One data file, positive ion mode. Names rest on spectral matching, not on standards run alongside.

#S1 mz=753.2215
strong (>30%): 313.0698 383.0752 [C20H15O8+] 427.1015 [C22H19O9+] 445.1120 [C22H21O10+]
medium (5-30%): 71.0497 [C4H7O+] 85.0288 [C4H5O2+] 343.0805 [C18H15O7+] 381.0956 [C21H17O7+] 409.0906 [C22H17O8+] 413.0851 [C21H17O9+] 475.1230 [C23H23O11+] 575.1381 [C27H27O14+] 589.1544 [C28H29O14+] 607.1657 [C28H31O15+]
Likely formula C34H40O19 ([M+H]+, ion C34H41O19+). Class: Flavonoids. Confidence 0.92. RT 273 s.

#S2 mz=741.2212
strong (>30%): 379.0804 [C21H15O7+] 397.0909 [C21H17O8+] 559.1433 [C27H27O13+] 577.1539 [C27H29O14+]
medium (5-30%): 71.0497 [C4H7O+] 85.0288 [C4H5O2+] 283.0595 [C16H11O5+] 311.0544 [C17H11O6+] 313.0695 351.0854 [C20H15O6+] 353.0645 [C19H13O7+] 415.1014 [C21H19O9+] 541.1334 595.1646 [C27H31O15+]
Likely formula C33H40O19 ([M+H]+, ion C33H41O19+). Class: Flavonoids. Confidence 1.00. RT 247 s.

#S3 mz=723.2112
strong (>30%): 379.0802 [C21H15O7+] 397.0909 [C21H17O8+] 559.1432 [C27H27O13+] 577.1542 [C27H29O14+]
medium (5-30%): 71.0497 [C4H7O+] 85.0288 [C4H5O2+] 129.0544 [C6H9O3+] 283.0594 [C16H11O5+] 311.0544 [C17H11O6+] 313.0695 351.0856 [C20H15O6+] 353.0646 [C19H13O7+] 415.1016 [C21H19O9+] 541.1332 [C27H25O12+]
Likely formula C33H38O18 ([M+H]+, ion C33H39O18+). Class: Flavonoids. Confidence 0.90. RT 250 s.

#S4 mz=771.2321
strong (>30%): 301.0701 [C16H13O6+] 427.1018 [C22H19O9+] 571.1432 589.1541 [C28H29O14+] 607.1643 [C28H31O15+]
medium (5-30%): 71.0497 [C4H7O+] 85.0288 [C4H5O2+] 313.0693 381.0959 [C21H17O7+] 409.0911 [C22H17O8+] 445.1127 [C22H21O10+] 475.1229 [C23H23O11+] 543.1483 [C27H27O12+] 625.1756 [C28H33O16+]
Likely formula C34H42O20 ([M+H]+, ion C34H43O20+). Class: Flavonoids. Confidence 0.96. RT 258 s.

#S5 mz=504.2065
strong (>30%): 245.0805 [C14H13O4+] 271.0958 [C16H15O4+] 289.1064 307.1169 [C16H19O6+] 325.1277 [C16H21O7+]
medium (5-30%): 95.0860 [C7H11+] 97.0650 [C6H9O+] 193.0496 [C10H9O4+] 195.0293 [C9H7O5+] 221.0434 247.0602 [C13H11O5+] 263.0911 [C14H15O5+] 265.0703 [C13H13O6+] 504.2020 [precursor]
Likely formula C22H30O12 ([M+NH4]+, ion C22H34NO12+). Confidence 0.99. RT 239 s.

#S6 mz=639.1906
strong (>30%): 313.0697 329.0646 [C17H13O7+] 409.0907 427.1014 [C22H19O9+]
medium (5-30%): 301.0699 [C16H13O6+] 341.0637 343.0805 [C18H15O7+] 353.1010 [C20H17O6+] 381.0958 [C21H17O7+] 423.1060 441.1171 [C23H21O9+] 445.1117 [C22H21O10+]
weak (<5%): 367.0808 [C20H15O7+] 383.0754 [C20H15O8+]
Likely formula C29H34O16 ([M+H]+, ion C29H35O16+). Class: Flavonoids. Confidence 0.95. RT 271 s.

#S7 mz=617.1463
strong (>30%): 437.0836 [C21H18NaO9+] 455.0938 [C21H20NaO10+] 471.0898 617.1467 [precursor]
medium (5-30%): 365.0610 453.0784 599.1341
weak (<5%): 335.0516 [C17H12NaO6+] 351.0462 381.0578 419.0739 [C21H16NaO8+] 497.1024 509.1038 527.1169
Formula C27H30O15, ion [M+Na]+. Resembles Saponarin (O=c1cc(-c2ccc(O)cc2)oc2cc(OC3OC(CO)C(O)C(O)C3O)c(C3OC(CO)C(O)C(O)C3O)c(O)c12) but not peak for peak; possibly an isomer. Belongs to Phenylpropanoids and polyketides > Flavonoids. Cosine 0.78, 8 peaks. RT 240 s.

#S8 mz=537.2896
strong (>30%): 103.0392 [C4H7O3+] 127.0388 [C6H7O3+] 145.0492 [C6H9O4+] 163.0598 [C6H11O5+] 177.1635 [C13H21+] 195.1739 [C13H23O+] 231.1951 [C13H27O3+]
medium (5-30%): 85.0288 [C4H5O2+] 95.0858 [C7H11+] 121.1013 [C9H13+] 183.1742 [C12H23O+] 213.1843 [C13H25O2+] 271.0808 [C12H15O7+] 307.1032 [C12H19O9+]
Ion formula C25H45O12+; adduct and structure open. Confidence 0.99. RT 258 s.

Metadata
Organism: Senna alexandrina
Acquired on: Orbitrap Fusion
Study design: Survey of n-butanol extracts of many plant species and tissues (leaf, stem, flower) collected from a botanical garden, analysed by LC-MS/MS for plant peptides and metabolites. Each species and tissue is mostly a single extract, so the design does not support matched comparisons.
Material: leaf
Setting: botanical garden, adult live plants
Title: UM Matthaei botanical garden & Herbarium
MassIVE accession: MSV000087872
